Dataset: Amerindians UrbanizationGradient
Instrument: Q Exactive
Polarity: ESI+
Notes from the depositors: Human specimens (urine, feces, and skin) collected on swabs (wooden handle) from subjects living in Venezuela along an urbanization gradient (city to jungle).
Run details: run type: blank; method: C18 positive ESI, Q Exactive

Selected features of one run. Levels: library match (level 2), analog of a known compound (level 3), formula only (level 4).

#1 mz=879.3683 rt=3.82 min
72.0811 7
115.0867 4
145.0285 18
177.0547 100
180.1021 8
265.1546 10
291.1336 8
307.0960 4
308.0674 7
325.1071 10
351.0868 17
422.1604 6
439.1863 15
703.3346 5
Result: Unknown.

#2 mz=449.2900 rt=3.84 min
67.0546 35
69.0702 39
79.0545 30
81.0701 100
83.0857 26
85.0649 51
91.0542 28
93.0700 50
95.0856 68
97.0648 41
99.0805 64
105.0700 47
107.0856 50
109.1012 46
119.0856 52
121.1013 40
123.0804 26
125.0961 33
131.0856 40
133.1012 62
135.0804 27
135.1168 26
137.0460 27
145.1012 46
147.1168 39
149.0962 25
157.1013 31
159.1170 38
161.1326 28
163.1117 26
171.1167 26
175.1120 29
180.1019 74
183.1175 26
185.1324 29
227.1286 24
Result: The ion is C26H41O6+.

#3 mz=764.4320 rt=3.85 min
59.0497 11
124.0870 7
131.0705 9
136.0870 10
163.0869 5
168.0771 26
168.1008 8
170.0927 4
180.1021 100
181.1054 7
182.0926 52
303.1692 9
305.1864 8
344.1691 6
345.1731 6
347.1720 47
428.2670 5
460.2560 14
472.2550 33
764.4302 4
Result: Unknown.

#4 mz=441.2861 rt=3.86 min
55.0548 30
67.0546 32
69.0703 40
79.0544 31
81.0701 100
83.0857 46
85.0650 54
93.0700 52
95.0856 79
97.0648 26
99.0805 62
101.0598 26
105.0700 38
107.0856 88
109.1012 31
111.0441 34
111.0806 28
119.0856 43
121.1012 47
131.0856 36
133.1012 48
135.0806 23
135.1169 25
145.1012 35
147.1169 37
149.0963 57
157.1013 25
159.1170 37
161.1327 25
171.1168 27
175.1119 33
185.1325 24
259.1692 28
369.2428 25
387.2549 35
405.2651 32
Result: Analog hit: 2-[(E)-11-hydroxy-6-(hydroxymethyl)-2,4,8,10-tetramethyldodec-2-enylidene]-4-methylpentanedioic acid | CC(=CC(C)CC(CO)CC(C)CC(C)C(C)O)C=C(CC(C)C(=O)O)C(=O)O | [M+H]+ | delta +27.9949 | +CO. Formula C24H40O7, [M+H]+. The link is tentative.

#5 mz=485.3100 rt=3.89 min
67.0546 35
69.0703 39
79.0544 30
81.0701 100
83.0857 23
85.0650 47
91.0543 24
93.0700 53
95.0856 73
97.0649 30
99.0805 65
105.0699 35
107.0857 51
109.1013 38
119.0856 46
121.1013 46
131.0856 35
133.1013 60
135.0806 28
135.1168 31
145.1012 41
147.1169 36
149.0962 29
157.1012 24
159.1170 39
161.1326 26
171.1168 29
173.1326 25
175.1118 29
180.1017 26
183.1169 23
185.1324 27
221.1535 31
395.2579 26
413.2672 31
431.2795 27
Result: C26H45O8+; most likely C26H44O8 as [M+H]+. No structure assigned.

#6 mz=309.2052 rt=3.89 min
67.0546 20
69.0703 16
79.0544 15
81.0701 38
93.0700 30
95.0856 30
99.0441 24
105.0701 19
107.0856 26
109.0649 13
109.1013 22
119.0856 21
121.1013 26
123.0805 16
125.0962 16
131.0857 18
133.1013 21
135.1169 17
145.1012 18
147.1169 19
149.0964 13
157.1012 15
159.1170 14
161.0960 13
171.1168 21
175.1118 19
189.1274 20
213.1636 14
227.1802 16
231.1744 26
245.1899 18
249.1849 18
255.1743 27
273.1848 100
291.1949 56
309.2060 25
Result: The ion is C18H29O4+.

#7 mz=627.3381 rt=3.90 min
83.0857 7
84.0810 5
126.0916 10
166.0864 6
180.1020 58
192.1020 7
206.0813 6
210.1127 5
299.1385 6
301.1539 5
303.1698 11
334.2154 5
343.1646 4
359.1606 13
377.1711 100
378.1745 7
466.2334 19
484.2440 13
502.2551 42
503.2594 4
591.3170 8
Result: C33H47N4O8+; most likely C33H46N4O8 as [M+H]+. No structure assigned. Class: Tetrapyrroles and derivatives.

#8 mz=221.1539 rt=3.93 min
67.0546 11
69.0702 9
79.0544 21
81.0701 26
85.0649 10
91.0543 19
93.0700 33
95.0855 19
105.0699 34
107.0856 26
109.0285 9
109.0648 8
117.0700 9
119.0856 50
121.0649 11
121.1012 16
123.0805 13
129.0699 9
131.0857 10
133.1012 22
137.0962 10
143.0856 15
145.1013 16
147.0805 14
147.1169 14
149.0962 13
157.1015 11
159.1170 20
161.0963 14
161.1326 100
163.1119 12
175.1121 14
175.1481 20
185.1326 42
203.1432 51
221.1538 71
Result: The ion is C14H21O2+.

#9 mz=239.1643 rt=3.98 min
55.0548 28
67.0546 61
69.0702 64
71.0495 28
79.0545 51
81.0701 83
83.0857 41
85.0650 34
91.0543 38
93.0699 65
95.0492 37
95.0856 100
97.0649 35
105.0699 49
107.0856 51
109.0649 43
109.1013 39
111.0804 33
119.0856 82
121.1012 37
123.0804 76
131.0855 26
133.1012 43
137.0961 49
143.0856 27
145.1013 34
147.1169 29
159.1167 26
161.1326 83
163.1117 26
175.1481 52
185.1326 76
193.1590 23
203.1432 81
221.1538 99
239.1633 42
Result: The ion is C14H23O3+.

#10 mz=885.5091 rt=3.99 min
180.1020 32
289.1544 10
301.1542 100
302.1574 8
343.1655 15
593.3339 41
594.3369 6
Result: No annotation.

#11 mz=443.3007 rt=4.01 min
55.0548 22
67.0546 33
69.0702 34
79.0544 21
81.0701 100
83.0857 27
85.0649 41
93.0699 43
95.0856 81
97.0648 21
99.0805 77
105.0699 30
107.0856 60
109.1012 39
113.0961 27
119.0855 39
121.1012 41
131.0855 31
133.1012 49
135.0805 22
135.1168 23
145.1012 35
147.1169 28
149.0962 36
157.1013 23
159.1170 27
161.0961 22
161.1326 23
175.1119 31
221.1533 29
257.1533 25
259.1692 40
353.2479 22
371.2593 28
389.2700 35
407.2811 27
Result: Best ion formula, uncertain: C24H43O7+. This ion alone may not settle the call.

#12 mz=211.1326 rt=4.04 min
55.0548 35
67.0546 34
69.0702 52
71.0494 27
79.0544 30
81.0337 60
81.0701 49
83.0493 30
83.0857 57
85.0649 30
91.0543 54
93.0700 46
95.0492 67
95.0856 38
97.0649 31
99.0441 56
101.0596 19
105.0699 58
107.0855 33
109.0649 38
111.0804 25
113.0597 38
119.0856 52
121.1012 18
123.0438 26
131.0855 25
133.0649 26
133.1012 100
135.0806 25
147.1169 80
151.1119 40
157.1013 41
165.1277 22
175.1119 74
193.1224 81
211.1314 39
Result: Formula C12H18O3, ion [M+H]+. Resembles Jasmonic acid (CCC=CCC1C(=O)CCC1CC(=O)O) but not peak for peak; possibly an isomer. (Fatty Acyls)

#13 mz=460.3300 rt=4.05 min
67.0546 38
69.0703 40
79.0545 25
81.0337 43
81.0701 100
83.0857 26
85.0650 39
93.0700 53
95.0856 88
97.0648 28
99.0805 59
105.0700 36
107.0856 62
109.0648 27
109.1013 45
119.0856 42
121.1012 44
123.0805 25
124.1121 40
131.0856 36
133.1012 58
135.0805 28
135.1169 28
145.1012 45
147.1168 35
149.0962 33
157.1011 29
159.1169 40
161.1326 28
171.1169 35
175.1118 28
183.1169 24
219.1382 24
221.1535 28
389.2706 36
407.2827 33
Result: The ion is C24H46NO7+.

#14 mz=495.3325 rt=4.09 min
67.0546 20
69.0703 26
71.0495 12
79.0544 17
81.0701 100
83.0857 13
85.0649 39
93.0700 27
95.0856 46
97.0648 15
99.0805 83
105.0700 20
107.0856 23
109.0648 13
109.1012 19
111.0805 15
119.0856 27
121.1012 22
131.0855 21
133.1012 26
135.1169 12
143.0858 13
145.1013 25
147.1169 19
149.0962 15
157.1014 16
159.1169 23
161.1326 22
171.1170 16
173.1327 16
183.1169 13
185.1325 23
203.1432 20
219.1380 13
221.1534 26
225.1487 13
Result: The ion is C28H47O7+.
Possible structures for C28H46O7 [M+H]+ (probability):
  Pladienolide A, CCC(O)C(C)C1OC1CC(C)C=CC=C(C)C1OC(=O)CC(O)CCC(C)(O)C(O)C=CC1C: 0.10
  CCC(O)C(C)C1OC1CC(C)C=CC=CC1OC(=O)C(C)C(O)CCC(C)(O)C(O)C=CC1C: 0.07
  CCC(O)C(C)C1OC1CC(C)(O)C=CC=C(C)C1OC(=O)CC(O)CCC(C)(O)CC=CC1C: 0.04
  CCC(O)C(C)C1OC1CC(C)C=CC=C(C)C1OC(=O)CC(O)CCC(C)(O)CCC(=O)C1C: 0.03
  not listed: 0.76

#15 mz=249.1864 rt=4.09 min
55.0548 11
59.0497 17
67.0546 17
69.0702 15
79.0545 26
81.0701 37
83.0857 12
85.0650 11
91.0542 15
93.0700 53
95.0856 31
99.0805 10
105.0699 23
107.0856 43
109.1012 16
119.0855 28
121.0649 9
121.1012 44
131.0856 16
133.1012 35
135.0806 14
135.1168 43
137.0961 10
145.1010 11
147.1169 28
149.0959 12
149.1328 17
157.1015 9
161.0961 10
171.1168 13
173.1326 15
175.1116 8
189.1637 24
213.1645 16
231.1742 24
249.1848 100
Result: The ion is C16H25O2+.

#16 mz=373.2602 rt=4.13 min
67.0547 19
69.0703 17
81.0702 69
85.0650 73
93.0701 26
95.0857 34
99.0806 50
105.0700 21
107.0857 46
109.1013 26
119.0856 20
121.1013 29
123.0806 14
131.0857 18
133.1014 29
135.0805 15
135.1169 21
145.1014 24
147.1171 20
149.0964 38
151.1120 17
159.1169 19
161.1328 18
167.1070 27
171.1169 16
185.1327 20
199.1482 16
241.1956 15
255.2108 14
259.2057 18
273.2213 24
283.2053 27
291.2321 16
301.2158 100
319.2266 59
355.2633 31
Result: The ion is C20H37O6+.

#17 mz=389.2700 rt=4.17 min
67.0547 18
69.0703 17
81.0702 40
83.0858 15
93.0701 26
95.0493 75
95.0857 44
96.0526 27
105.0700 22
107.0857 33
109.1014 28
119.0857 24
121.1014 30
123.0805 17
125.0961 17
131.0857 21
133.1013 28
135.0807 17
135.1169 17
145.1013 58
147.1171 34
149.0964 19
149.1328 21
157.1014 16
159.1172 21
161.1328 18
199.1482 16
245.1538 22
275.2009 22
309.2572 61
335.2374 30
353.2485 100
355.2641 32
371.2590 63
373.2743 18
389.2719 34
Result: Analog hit: cholic acid | CC(CCC(=O)O)C1CCC2C3C(O)CC4CC(O)CCC4(C)C3CC(O)C12C | [M+H-H2O]+ | delta -2.0157 | -H2. That gives C24H37O4+. The scaffold is a hypothesis.

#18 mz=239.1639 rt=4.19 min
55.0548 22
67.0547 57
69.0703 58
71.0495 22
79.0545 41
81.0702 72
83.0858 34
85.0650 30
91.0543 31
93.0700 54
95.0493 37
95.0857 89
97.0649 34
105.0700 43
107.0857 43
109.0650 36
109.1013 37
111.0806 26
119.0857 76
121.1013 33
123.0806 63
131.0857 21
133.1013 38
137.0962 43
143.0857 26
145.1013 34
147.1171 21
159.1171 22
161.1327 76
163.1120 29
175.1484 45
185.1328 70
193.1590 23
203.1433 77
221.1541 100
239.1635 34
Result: The ion is C14H23O3+.
